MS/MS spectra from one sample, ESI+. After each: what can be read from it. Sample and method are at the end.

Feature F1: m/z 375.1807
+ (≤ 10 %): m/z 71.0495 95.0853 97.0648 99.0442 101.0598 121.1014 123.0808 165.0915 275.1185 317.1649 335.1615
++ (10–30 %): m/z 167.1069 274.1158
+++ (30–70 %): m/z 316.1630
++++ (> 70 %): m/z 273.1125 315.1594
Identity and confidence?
C21H27O6+; most likely C21H26O6 as [M+H]+. No structure assigned. (p = 0.96). tR 341 s.

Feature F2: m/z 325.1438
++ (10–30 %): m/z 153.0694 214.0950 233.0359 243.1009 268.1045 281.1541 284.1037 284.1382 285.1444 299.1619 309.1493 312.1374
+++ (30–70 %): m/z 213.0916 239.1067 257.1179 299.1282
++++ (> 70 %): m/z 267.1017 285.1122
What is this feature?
Peaks explained: 299.1282 C18H19O4+, 285.1122 C17H17O4+, 267.1017 C17H15O3+, 257.1179 C16H17O3+, 239.1067 C16H15O2+, 213.0916 C14H13O2+. The ion is C20H21O4+. (p = 0.92). tR 342 s.

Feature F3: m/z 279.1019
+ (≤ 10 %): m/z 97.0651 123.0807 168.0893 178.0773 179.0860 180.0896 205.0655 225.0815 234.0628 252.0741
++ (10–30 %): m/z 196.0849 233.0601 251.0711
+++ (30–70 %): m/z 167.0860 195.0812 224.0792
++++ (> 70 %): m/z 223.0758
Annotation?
Main product ions: 223.0758 C15H11O2+, 195.0812 C14H11O+. C18H15O3+; most likely C18H14O3 as [M+H]+. No structure assigned. (p = 0.96). tR 345 s.
Ranked candidates for C18H14O3 [M+H]+: 2-ethoxy-3-phenylnaphthalene-1,4-dione, CCOC1=C(c2ccccc2)C(=O)c2ccccc2C1=O, p=34%; 2-ethoxy-6-phenylnaphthalene-1,4-dione, CCOC1=CC(=O)c2cc(-c3ccccc3)ccc2C1=O, p=12%; 2-(4-ethoxyphenyl)naphthalene-1,4-dione, CCOc1ccc(C2=CC(=O)c3ccccc3C2=O)cc1, p=5%; 2-ethoxy-5-phenylnaphthalene-1,4-dione, CCOC1=CC(=O)c2c(cccc2-c2ccccc2)C1=O, p=3%; something else, p=46%

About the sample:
Species: Homo sapiens
Acquired on: Q Exactive
Study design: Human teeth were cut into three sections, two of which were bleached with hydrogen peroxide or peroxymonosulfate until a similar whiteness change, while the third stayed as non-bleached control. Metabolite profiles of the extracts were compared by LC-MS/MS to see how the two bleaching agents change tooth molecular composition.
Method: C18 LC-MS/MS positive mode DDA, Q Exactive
Treatment: peroxymonosulfate bleaching
Material: tooth crown (enamel and dentin)
Data set: phase 3 300 human teeth samples
Accession: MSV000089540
